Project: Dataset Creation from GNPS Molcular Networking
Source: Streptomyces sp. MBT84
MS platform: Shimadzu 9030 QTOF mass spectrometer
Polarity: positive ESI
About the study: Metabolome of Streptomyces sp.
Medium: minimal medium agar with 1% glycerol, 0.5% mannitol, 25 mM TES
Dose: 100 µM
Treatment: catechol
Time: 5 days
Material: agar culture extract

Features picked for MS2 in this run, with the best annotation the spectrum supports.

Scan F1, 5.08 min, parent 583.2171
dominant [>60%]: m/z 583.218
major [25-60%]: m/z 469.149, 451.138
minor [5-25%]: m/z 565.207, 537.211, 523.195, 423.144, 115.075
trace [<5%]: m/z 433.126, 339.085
C31H35O11+; most likely C31H34O11 as [M+H]+. No structure assigned.
Annotated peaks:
  115.075: C6H11O2+
  339.085: C19H15O6+
  423.144: C24H23O7+
  451.138: C25H23O8+
  469.149: C25H25O9+
  523.195: C29H31O9+ loss of C2H4O2
  537.211: C30H33O9+ loss of CH2O2
  565.207: C31H33O10+ loss of H2O
  583.218: C31H35O11+ (precursor)

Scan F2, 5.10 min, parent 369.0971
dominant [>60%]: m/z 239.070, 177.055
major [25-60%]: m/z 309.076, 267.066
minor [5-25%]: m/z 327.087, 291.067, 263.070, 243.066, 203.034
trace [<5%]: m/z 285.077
Ion formula C20H17O7+; adduct and structure open.
Annotated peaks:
  177.055: C10H9O3+
  203.034: C11H7O4+
  239.070: C15H11O3+
  243.066: C14H11O4+
  263.070: C17H11O3+
  267.066: C16H11O4+
  309.076: C18H13O5+ loss of C2H4O2
  327.087: C18H15O6+ loss of C2H2O

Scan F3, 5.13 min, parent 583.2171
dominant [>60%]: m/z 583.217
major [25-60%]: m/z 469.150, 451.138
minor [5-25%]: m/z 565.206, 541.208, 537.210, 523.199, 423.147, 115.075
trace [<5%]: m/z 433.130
C31H35O11+; most likely C31H34O11 as [M+H]+. No structure assigned.
Annotated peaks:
  115.075: C6H11O2+
  451.138: C25H23O8+
  469.150: C25H25O9+
  537.210: C30H33O9+ loss of CH2O2
  541.208: C29H33O10+ loss of C2H2O
  565.206: C31H33O10+ loss of H2O
  583.217: C31H35O11+ (precursor)

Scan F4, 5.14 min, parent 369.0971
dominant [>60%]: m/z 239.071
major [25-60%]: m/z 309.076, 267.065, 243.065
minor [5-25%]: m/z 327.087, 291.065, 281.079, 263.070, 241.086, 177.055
Ion formula C20H17O7+; adduct and structure open.
Annotated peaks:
  177.055: C10H9O3+
  239.071: C15H11O3+
  241.086: C15H13O3+
  243.065: C14H11O4+
  263.070: C17H11O3+
  267.065: C16H11O4+
  291.065: C18H11O4+ loss of C2H6O3
  309.076: C18H13O5+ loss of C2H4O2
  327.087: C18H15O6+ loss of C2H2O

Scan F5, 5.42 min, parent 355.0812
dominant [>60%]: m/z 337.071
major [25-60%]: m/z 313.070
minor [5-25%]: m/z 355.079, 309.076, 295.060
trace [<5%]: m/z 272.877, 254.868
Ion formula C19H15O7+; adduct and structure open.
Annotated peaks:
  295.060: C17H11O5+ loss of C2H4O2
  309.076: C18H13O5+ loss of CH2O2
  313.070: C17H13O6+ loss of C2H2O
  337.071: C19H13O6+ loss of H2O
  355.079: C19H15O7+ (precursor)

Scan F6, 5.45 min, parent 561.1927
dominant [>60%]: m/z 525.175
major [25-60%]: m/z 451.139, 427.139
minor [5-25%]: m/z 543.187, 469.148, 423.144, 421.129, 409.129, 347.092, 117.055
Not annotated.

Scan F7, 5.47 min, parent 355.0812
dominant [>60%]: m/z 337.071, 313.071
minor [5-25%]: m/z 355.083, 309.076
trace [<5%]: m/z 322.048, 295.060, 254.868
Ion formula C19H15O7+; adduct and structure open.
Annotated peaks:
  309.076: C18H13O5+ loss of CH2O2
  313.071: C17H13O6+ loss of C2H2O
  337.071: C19H13O6+ loss of H2O
  355.083: C19H15O7+ (precursor)

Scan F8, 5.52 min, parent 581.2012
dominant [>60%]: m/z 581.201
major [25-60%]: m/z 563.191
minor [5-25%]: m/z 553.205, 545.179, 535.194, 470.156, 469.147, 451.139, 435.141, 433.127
Ion formula C31H33O11+; adduct and structure open. Another ion of the same compound would help confirm this.
Annotated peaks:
  433.127: C25H21O7+
  451.139: C25H23O8+
  470.156: C25H26O9+•
  535.194: C30H31O9+ loss of CH2O2
  545.179: C31H29O9+ loss of 2 H2O
  553.205: C30H33O10+ loss of CO
  563.191: C31H31O10+ loss of H2O
  581.201: C31H33O11+ (precursor)
